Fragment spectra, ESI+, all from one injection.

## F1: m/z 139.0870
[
53.039 : 125
94.065 : 3933 C6H8N+ (loss of CH3NO)
98.097 : 188
110.083 : 171
124.064 : 229
134.147 : 144
139.087 : 9999 C7H11N2O+ precursor
]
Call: Composition C7H11N2O+; not identified further. It comes off at 87 s.
Ranked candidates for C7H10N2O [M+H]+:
  0.20 2,4-Diaminoanisole, COc1ccc(N)cc1N
  0.80 not listed

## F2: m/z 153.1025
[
57.055 : 141
70.065 : 228 C4H8N+ (loss of C4H5NO)
84.081 : 1271 C5H10N+ (loss of C3H3NO)
95.049 : 357 C6H7O+ (loss of C2H6N2)
108.081 : 358 C7H10N+ (loss of CH3NO)
109.052 : 214 C6H7NO+•
110.097 : 191 C7H12N+ (loss of HNCO)
111.081 : 207 C7H11O+ (loss of CH2N2)
112.076 : 312 C6H10NO+ (loss of C2H3N)
127.087 : 334 C6H11N2O+ (loss of C2H2)
136.076 : 292 C8H10NO+ (loss of NH3)
138.079 : 429 C7H10N2O+•
153.102 : 9999 C8H13N2O+ precursor
]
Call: Composition C8H13N2O+; not identified further. It comes off at 76 s.

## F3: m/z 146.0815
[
53.039 : 1006 C4H5+ (loss of C2H7NO3)
55.055 : 253
70.066 : 9999 C4H8N+ (loss of C2H4O3)
85.065 : 2273 C5H9O+ (loss of CH3NO2)
87.068 : 340
96.044 : 521 C5H6NO+ (loss of CH6O2)
100.112 : 646
102.092 : 4397 C5H12NO+ (loss of CO2)
114.055 : 5024 C5H8NO2+ (loss of CH4O)
128.071 : 387
146.082 : 608 C6H12NO3+ precursor
]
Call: Composition C6H12NO3+; not identified further. It comes off at 78 s.

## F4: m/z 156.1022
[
55.055 : 670 C4H7+
67.055 : 476 C5H7+ (loss of C3H7NO2)
69.034 : 543 C4H5O+ (loss of C4H9NO)
70.066 : 2473 C4H8N+ (loss of C4H6O2)
72.081 : 4333 C4H10N+ (loss of C4H4O2)
93.070 : 1065 C7H9+ (loss of CH5NO2)
95.086 : 1671 C7H11+ (loss of CH3NO2)
96.081 : 536 C6H10N+ (loss of C2H4O2)
97.065 : 1355 C6H9O+ (loss of C2H5NO)
99.044 : 1213 C5H7O2+ (loss of C3H7N)
109.101 : 503
110.060 : 568 C6H8NO+ (loss of C2H6O)
110.097 : 3803 C7H12N+ (loss of CH2O2)
111.081 : 1283 C7H11O+ (loss of CH3NO)
112.076 : 760 C6H10NO+ (loss of C2H4O)
113.108 : 1869
114.092 : 926 C6H12NO+ (loss of C2H2O)
128.107 : 4152 C7H14NO+ (loss of CO)
138.092 : 7377 C8H12NO+ (loss of H2O)
139.076 : 1177 C8H11O2+ (loss of NH3)
154.151 : 429
156.102 : 9999 C8H14NO2+ precursor
]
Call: Composition C8H14NO2+; not identified further. It comes off at 87 s.

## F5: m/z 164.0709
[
67.061 : 333
79.013 : 257
100.115 : 337
105.034 : 1396 C7H5O+ (loss of C2H5NO)
105.070 : 915 C8H9+ (loss of CHNO2)
106.037 : 375
119.049 : 456 C8H7O+ (loss of CH3NO)
121.065 : 669 C8H9O+ (loss of HNCO)
122.060 : 688 C7H8NO+ (loss of C2H2O)
134.097 : 369
137.071 : 1039
146.061 : 392
146.097 : 406
147.044 : 9999 C9H7O2+ (loss of NH3)
147.092 : 410
148.048 : 436
148.112 : 588
164.071 : 4982 C9H10NO2+ precursor
]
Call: Composition C9H10NO2+; not identified further. It comes off at 87 s.

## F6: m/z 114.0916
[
55.018 : 135 C3H3O+ (loss of C3H9N)
55.055 : 352 C4H7+ (loss of C2H5NO)
57.034 : 137 C3H5O+ (loss of C3H7N)
58.029 : 261 C2H4NO+ (loss of C4H8)
69.070 : 1240 C5H9+ (loss of CH3NO)
70.066 : 286 C4H8N+ (loss of C2H4O)
71.086 : 831 C5H11+ (loss of HNCO)
72.081 : 1200 C4H10N+ (loss of C2H2O)
72.938 : 705
83.049 : 369 C5H7O+ (loss of CH5N)
96.081 : 341 C6H10N+ (loss of H2O)
97.065 : 586 C6H9O+ (loss of NH3)
114.092 : 9999 C6H12NO+ precursor
]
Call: Composition C6H12NO+; not identified further. It comes off at 86 s.

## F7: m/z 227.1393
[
70.065 : 4453 C4H8N+
72.081 : 1404 C4H10N+
86.060 : 4397 C4H8NO+
86.097 : 934 C5H12N+
87.952 : 347
97.065 : 773 C6H9O+
114.092 : 503 C6H12NO+
127.087 : 3493 C6H11N2O+
128.091 : 472
132.078 : 377
155.082 : 781 C7H11N2O2+ (loss of C4H8O)
169.134 : 1629 C9H17N2O+ (loss of C2H2O2)
181.134 : 489 C10H17N2O+ (loss of CH2O2)
182.100 : 392
182.118 : 1224 C10H16NO2+ (loss of CH3NO)
199.145 : 727 C10H19N2O2+ (loss of CO)
209.128 : 738
227.139 : 9999 C11H19N2O3+ precursor
]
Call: Likely formula C11H18N2O3 ([M+H]+, ion C11H19N2O3+). Likely class: Carboxylic acids and derivatives. It comes off at 84 s.

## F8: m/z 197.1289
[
70.066 : 2756 C4H8N+
84.081 : 2008 C5H10N+
94.065 : 735 C6H8N+
98.060 : 925 C5H8NO+ (loss of C5H9NO)
108.045 : 2085 C6H6NO+ (loss of C4H11NO)
124.076 : 1301 C7H10NO+ (loss of C3H7NO)
127.087 : 716 C6H11N2O+ (loss of C4H6O)
137.108 : 893 C8H13N2+ (loss of C2H4O2)
138.019 : 1152
138.092 : 4238 C8H12NO+ (loss of C2H5NO)
141.103 : 718 C7H13N2O+ (loss of C3H4O)
151.087 : 961 C8H11N2O+ (loss of C2H6O)
152.071 : 1293 C8H10NO2+ (loss of C2H7N)
152.107 : 1218 C9H14NO+ (loss of CH3NO)
155.118 : 1209 C8H15N2O+ (loss of C2H2O)
166.087 : 1612 C9H12NO2+ (loss of CH5N)
169.134 : 870 C9H17N2O+ (loss of CO)
179.082 : 2311
179.118 : 4401 C10H15N2O+ (loss of H2O)
180.101 : 2455 C10H14NO2+ (loss of NH3)
180.138 : 640
197.129 : 9999 C10H17N2O2+ precursor
]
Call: Composition C10H17N2O2+; not identified further. Possibly formed in the source. It comes off at 80 s.

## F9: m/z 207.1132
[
70.066 : 1549 C4H8N+
82.065 : 322
84.081 : 542 C5H10N+
94.029 : 1027 C5H4NO+
100.076 : 784 C5H10NO+
109.076 : 1575 C6H9N2+ (loss of C5H6O2)
117.102 : 1256
123.092 : 301
149.071 : 1173 C8H9N2O+ (loss of C3H6O)
163.087 : 2245 C9H11N2O+ (loss of C2H4O)
163.123 : 298
164.107 : 552 C10H14NO+ (loss of HNCO)
165.103 : 480 C9H13N2O+ (loss of C2H2O)
166.086 : 296
180.114 : 364
191.082 : 9999 C10H11N2O2+ (loss of CH4)
191.118 : 1099
192.085 : 663
192.102 : 406
192.138 : 641
193.098 : 531 C10H13N2O2+ (loss of CH2)
193.134 : 675
]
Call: Composition C11H15N2O2+; not identified further. It comes off at 81 s.

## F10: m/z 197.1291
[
70.066 : 2182 C4H8N+
84.081 : 437 C5H10N+
98.060 : 513 C5H8NO+ (loss of C5H9NO)
113.071 : 582 C5H9N2O+ (loss of C5H8O)
127.087 : 895 C6H11N2O+ (loss of C4H6O)
136.076 : 529 C8H10NO+ (loss of C2H7NO)
137.072 : 515 C7H9N2O+ (loss of C3H8O)
137.107 : 748 C8H13N2+ (loss of C2H4O2)
138.092 : 2012 C8H12NO+ (loss of C2H5NO)
141.102 : 897 C7H13N2O+ (loss of C3H4O)
151.087 : 630 C8H11N2O+ (loss of C2H6O)
152.071 : 883 C8H10NO2+ (loss of C2H7N)
152.107 : 771 C9H14NO+ (loss of CH3NO)
155.118 : 524 C8H15N2O+ (loss of C2H2O)
166.087 : 884 C9H12NO2+ (loss of CH5N)
169.134 : 389 C9H17N2O+ (loss of CO)
179.082 : 1080
179.118 : 4941 C10H15N2O+ (loss of H2O)
180.066 : 535
180.102 : 1261 C10H14NO2+ (loss of NH3)
181.097 : 439 C9H13N2O2+ (loss of CH4)
197.129 : 9999 C10H17N2O2+ precursor
]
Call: Composition C10H17N2O2+; not identified further. It comes off at 85 s.

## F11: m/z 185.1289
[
70.065 : 1219 C4H8N+
72.081 : 1103 C4H10N+
83.049 : 1070 C5H7O+
84.081 : 2983 C5H10N+
84.960 : 1373
95.032 : 761
96.081 : 831 C6H10N+ (loss of C3H7NO2)
112.076 : 1344 C6H10NO+ (loss of C3H7NO)
113.108 : 1067 C6H13N2+ (loss of C3H4O2)
114.092 : 972 C6H12NO+ (loss of C3H5NO)
117.980 : 854
126.092 : 5707 C7H12NO+ (loss of C2H5NO)
129.103 : 9999 C6H13N2O+ (loss of C3H4O)
138.092 : 2920 C8H12NO+ (loss of CH5NO)
139.124 : 1222 C8H15N2+ (loss of CH2O2)
140.107 : 1204 C8H14NO+ (loss of CH3NO)
143.118 : 1610 C7H15N2O+ (loss of C2H2O)
154.086 : 918 C8H12NO2+ (loss of CH5N)
166.086 : 1379
167.118 : 1493 C9H15N2O+ (loss of H2O)
168.102 : 2391 C9H14NO2+ (loss of NH3)
185.128 : 2196 C9H17N2O2+ precursor
]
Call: Composition C9H17N2O2+; not identified further. It comes off at 78 s.

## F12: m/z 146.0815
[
53.039 : 794 C4H5+ (loss of C2H7NO3)
55.055 : 252
70.066 : 9999 C4H8N+ (loss of C2H4O3)
71.069 : 712
85.065 : 1805 C5H9O+ (loss of CH3NO2)
87.068 : 388
96.044 : 403 C5H6NO+ (loss of CH6O2)
102.092 : 4260 C5H12NO+ (loss of CO2)
103.095 : 480
114.055 : 3982 C5H8NO2+ (loss of CH4O)
115.058 : 334
128.071 : 412 C6H10NO2+ (loss of H2O)
146.082 : 458 C6H12NO3+ precursor
]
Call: Composition C6H12NO3+; not identified further. It comes off at 77 s.

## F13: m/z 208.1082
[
70.065 : 5312 C4H8N+
72.081 : 2276 C4H10N+
86.096 : 2121
94.029 : 4006 C5H4NO+
100.076 : 3776 C5H10NO+
105.034 : 5283 C7H5O+
117.102 : 5942
136.076 : 1904 C8H10NO+ (loss of C2H4N2O)
139.087 : 9999 C7H11N2O+ (loss of C3H3NO)
141.103 : 2116 C7H13N2O+ (loss of C3HNO)
149.060 : 9545 C9H9O2+ (loss of CH5N3)
151.087 : 1980 C8H11N2O+ (loss of C2H3NO)
163.087 : 2372 C9H11N2O+ (loss of CH3NO)
164.071 : 2942 C9H10NO2+ (loss of CH4N2)
164.107 : 2030
165.103 : 8725 C9H13N2O+ (loss of HNCO)
183.112 : 2634
191.082 : 9691 C10H11N2O2+ (loss of NH3)
191.118 : 2780
192.085 : 4431
193.098 : 9315
193.134 : 8832
]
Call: Composition C10H14N3O2+; not identified further. It comes off at 79 s.

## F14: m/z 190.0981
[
67.005 : 227
70.065 : 1972 C4H8N+
80.978 : 251
82.065 : 250
107.049 : 298
109.076 : 373 C6H9N2+ (loss of C4H3NO)
111.081 : 245
120.081 : 8080 C8H10N+ (loss of C2H2N2O)
121.085 : 304
127.075 : 287
145.077 : 308
146.061 : 365 C9H8NO+ (loss of CH4N2)
147.091 : 456 C9H11N2+ (loss of HNCO)
148.076 : 303
162.102 : 848 C9H12N3+ (loss of CO)
163.087 : 593 C9H11N2O+ (loss of HCN)
163.123 : 300
172.094 : 704
173.071 : 746 C10H9N2O+ (loss of NH3)
173.108 : 304
174.090 : 279
190.098 : 9999 C10H12N3O+ precursor
]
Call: Composition C10H12N3O+; not identified further. It comes off at 86 s.

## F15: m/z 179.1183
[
70.066 : 283
105.034 : 794 C7H5O+ (loss of C3H10N2)
105.070 : 7797 C8H9+ (loss of C2H6N2O)
106.073 : 231
111.092 : 359
122.097 : 9999 C8H12N+ (loss of C2H3NO)
123.100 : 304
134.060 : 224
134.097 : 246
147.055 : 696
151.087 : 480 C8H11N2O+ (loss of C2H4)
151.123 : 215
161.071 : 399
161.107 : 533 C10H13N2+ (loss of H2O)
162.055 : 415
162.091 : 295
179.118 : 5532 C10H15N2O+ precursor
]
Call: Composition C10H15N2O+; not identified further. Likely class: Carboxylic acids and derivatives. It comes off at 77 s.

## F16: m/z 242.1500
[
70.066 : 3659 C4H8N+
72.081 : 1088 C4H10N+
84.045 : 3430 C4H6NO+
84.081 : 919 C5H10N+
86.097 : 8515 C5H12N+
97.065 : 451 C6H9O+
112.076 : 656 C6H10NO+
116.071 : 729 C5H10NO2+
129.066 : 1427 C5H9N2O2+
129.103 : 413 C6H13N2O+
140.107 : 550 C8H14NO+
141.066 : 905 C6H9N2O2+
145.134 : 435 C7H17N2O+ (loss of C4H3NO2)
152.107 : 459 C9H14NO+ (loss of C2H6N2O2)
154.087 : 472 C8H12NO2+ (loss of C3H8N2O)
183.150 : 913 C10H19N2O+ (loss of CHNO2)
197.129 : 9999 C10H17N2O2+ (loss of CH3NO)
197.166 : 404
198.132 : 448
211.145 : 500
225.103 : 491
225.124 : 763 C11H17N2O3+ (loss of NH3)
]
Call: Likely formula C11H19N3O3 ([M+H]+, ion C11H20N3O3+). Likely class: Carboxylic acids and derivatives. It comes off at 86 s.
Ranked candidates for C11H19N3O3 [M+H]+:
  0.50 CC(C)CC1NC(=O)C(CCC(N)=O)NC1=O
  0.14 CC(C)CC(NC(=O)C1CCC(=O)N1)C(N)=O
  0.36 not listed

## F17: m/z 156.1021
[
70.065 : 790 C4H8N+ (loss of C4H6O2)
72.081 : 875 C4H10N+ (loss of C4H4O2)
81.070 : 442 C6H9+ (loss of C2H5NO2)
84.045 : 473 C4H6NO+ (loss of C4H8O)
86.097 : 1157 C5H12N+ (loss of C3H2O2)
95.086 : 693 C7H11+ (loss of CH3NO2)
97.065 : 1040 C6H9O+ (loss of C2H5NO)
99.044 : 415 C5H7O2+ (loss of C3H7N)
109.065 : 882 C7H9O+ (loss of CH5NO)
110.061 : 393 C6H8NO+ (loss of C2H6O)
110.097 : 1075 C7H12N+ (loss of CH2O2)
111.081 : 603 C7H11O+ (loss of CH3NO)
112.076 : 371 C6H10NO+ (loss of C2H4O)
113.108 : 743
114.091 : 512 C6H12NO+ (loss of C2H2O)
124.076 : 1771 C7H10NO+ (loss of CH4O)
128.107 : 1220 C7H14NO+ (loss of CO)
137.061 : 309
138.092 : 3227 C8H12NO+ (loss of H2O)
139.076 : 1251 C8H11O2+ (loss of NH3)
139.095 : 351
156.102 : 9999 C8H14NO2+ precursor
]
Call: Composition C8H14NO2+; not identified further. It comes off at 82 s.

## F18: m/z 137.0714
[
54.083 : 274
57.053 : 317
78.984 : 272
80.050 : 384
81.045 : 1405 C4H5N2+ (loss of C3H4O)
81.070 : 569 C6H9+ (loss of CN2O)
91.054 : 4095
92.050 : 542 C6H6N+ (loss of CH3NO)
92.057 : 555
94.065 : 645 C6H8N+ (loss of HNCO)
95.061 : 712 C5H7N2+ (loss of C2H2O)
96.044 : 529 C5H6NO+ (loss of C2H3N)
96.081 : 514
109.065 : 1300
109.076 : 713 C6H9N2+ (loss of CO)
110.060 : 9999 C6H8NO+ (loss of HCN)
119.061 : 2746 C7H7N2+ (loss of H2O)
119.086 : 567
124.040 : 609
137.071 : 8930 C7H9N2O+ precursor
]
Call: Composition C7H9N2O+; not identified further. It comes off at 81 s.

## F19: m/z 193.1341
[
51.036 : 171
70.065 : 1158 C4H8N+
80.050 : 367 C5H6N+
94.904 : 202
96.081 : 214
120.082 : 264 C8H10N+ (loss of C3H7NO)
123.092 : 2160 C7H11N2+ (loss of C4H6O)
125.108 : 334 C7H13N2+ (loss of C4H4O)
133.101 : 313 C10H13+ (loss of CH4N2O)
147.091 : 266
148.076 : 502 C9H10NO+ (loss of C2H7N)
149.071 : 1761 C8H9N2O+ (loss of C3H8)
151.087 : 374 C8H11N2O+ (loss of C3H6)
163.123 : 273 C10H15N2+ (loss of CH2O)
164.107 : 618 C10H14NO+ (loss of CH3N)
165.103 : 892 C9H13N2O+ (loss of C2H4)
165.139 : 239
175.087 : 901
175.123 : 266 C11H15N2+ (loss of H2O)
176.071 : 388
176.107 : 6249 C11H14NO+ (loss of NH3)
193.134 : 9999 C11H17N2O+ precursor
]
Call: Composition C11H17N2O+; not identified further. It comes off at 78 s.

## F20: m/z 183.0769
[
70.066 : 1193 C4H8N+
72.937 : 568
94.029 : 9999 C5H4NO+ (loss of C3H7NO2)
97.969 : 414
101.950 : 348
113.964 : 5405
123.081 : 670
124.076 : 510 C7H10NO+ (loss of CHNO2)
131.975 : 597
136.076 : 608
137.071 : 501 C7H9N2O+ (loss of CH2O2)
138.055 : 407 C7H8NO2+ (loss of CH3NO)
138.092 : 1025
138.128 : 298
141.103 : 388
141.959 : 1446
155.082 : 399
159.969 : 498
164.071 : 386
165.103 : 391
166.087 : 1011
166.123 : 250
]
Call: Likely formula C8H10N2O3 ([M+H]+, ion C8H11N2O3+). Likely class: Carboxylic acids and derivatives. It comes off at 79 s.
Ranked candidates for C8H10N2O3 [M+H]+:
  0.14 2-(1H-pyrrole-2-carbonylamino)propanoic acid, CC(NC(=O)c1ccc[nH]1)C(=O)O
  0.86 not listed

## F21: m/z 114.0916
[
55.055 : 561 C4H7+ (loss of C2H5NO)
58.029 : 1075 C2H4NO+ (loss of C4H8)
69.070 : 144
70.065 : 263 C4H8N+ (loss of C2H4O)
71.086 : 244 C5H11+ (loss of HNCO)
72.081 : 252 C4H10N+ (loss of C2H2O)
72.938 : 506
81.903 : 111
83.049 : 4775 C5H7O+ (loss of CH5N)
96.081 : 342 C6H10N+ (loss of H2O)
97.065 : 135
112.055 : 122
114.092 : 9999 C6H12NO+ precursor
]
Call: Composition C6H12NO+; not identified further. It comes off at 81 s.

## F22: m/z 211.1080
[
69.904 : 198
70.066 : 1129 C4H8N+
86.060 : 283 C4H8NO+
86.097 : 266 C5H12N+
91.931 : 190
94.029 : 485 C5H4NO+
100.075 : 381 C5H10NO+
105.034 : 673 C7H5O+
110.096 : 190 C7H12N+
113.071 : 205 C5H9N2O+ (loss of C5H6O2)
114.055 : 195 C5H8NO2+ (loss of C5H7NO)
139.087 : 542 C7H11N2O+ (loss of C3H4O2)
149.060 : 1130 C9H9O2+ (loss of CH6N2O)
153.101 : 238
165.102 : 1526 C9H13N2O+ (loss of CH2O2)
167.118 : 333 C9H15N2O+ (loss of CO2)
181.134 : 213
183.113 : 372 C9H15N2O2+ (loss of CO)
193.098 : 735 C10H13N2O2+ (loss of H2O)
193.134 : 484
193.817 : 196
211.108 : 9999 C10H15N2O3+ precursor
]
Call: Likely formula C10H14N2O3 ([M+H]+, ion C10H15N2O3+). It comes off at 83 s.
Ranked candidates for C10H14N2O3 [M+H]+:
  0.04 Cyclic-Pro-hyp, O=C1C2CC(O)CN2C(=O)C2CCCN12
  0.04 3-methyl-2-(1H-pyrrole-2-carbonylamino)butanoic acid, CC(C)C(NC(=O)c1ccc[nH]1)C(=O)O
  0.03 Pelopurin A, O=C1C2CCCN2C(=O)C2(O)CCCN12
  0.89 not listed

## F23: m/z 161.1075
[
84.960 : 220
101.950 : 397
118.065 : 939 C8H8N+ (loss of C2H5N)
120.081 : 305 C8H10N+ (loss of C2H3N)
144.081 : 307 C10H10N+ (loss of NH3)
161.108 : 9999 C10H13N2+ precursor
]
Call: Composition C10H13N2+; not identified further. It comes off at 88 s.

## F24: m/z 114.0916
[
55.055 : 1007 C4H7+ (loss of C2H5NO)
56.050 : 1877 C3H6N+ (loss of C3H6O)
57.034 : 1095 C3H5O+ (loss of C3H7N)
57.070 : 9999 C4H9+ (loss of C2H3NO)
58.029 : 6508 C2H4NO+ (loss of C4H8)
60.045 : 1361 C2H6NO+ (loss of C4H6)
60.940 : 952
69.070 : 992 C5H9+ (loss of CH3NO)
70.065 : 2462 C4H8N+ (loss of C2H4O)
72.081 : 1849 C4H10N+ (loss of C2H2O)
74.060 : 2832 C3H8NO+ (loss of C3H4)
85.065 : 2088 C5H9O+ (loss of CH3N)
97.065 : 1390 C6H9O+ (loss of NH3)
98.097 : 3037
]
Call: Composition C6H12NO+; not identified further. It comes off at 77 s.

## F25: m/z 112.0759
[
65.016 : 120
67.055 : 1009 C5H7+ (loss of CH3NO)
69.070 : 2807 C5H9+ (loss of HNCO)
70.065 : 1078 C4H8N+ (loss of C2H2O)
83.037 : 161
84.044 : 177 C4H6NO+ (loss of C2H4)
84.081 : 418 C5H10N+ (loss of CO)
94.065 : 162 C6H8N+ (loss of H2O)
95.049 : 1417 C6H7O+ (loss of NH3)
112.076 : 9999 C6H10NO+ precursor
]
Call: Composition C6H10NO+; not identified further. It comes off at 74 s.

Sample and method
Species: Homo sapiens
Acquired on: Q Exactive
Treatment: hydrogen peroxide bleaching
Material: tooth crown (enamel and dentin)
Method: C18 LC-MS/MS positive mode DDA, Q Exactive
Title: phase 3 300 human teeth samples
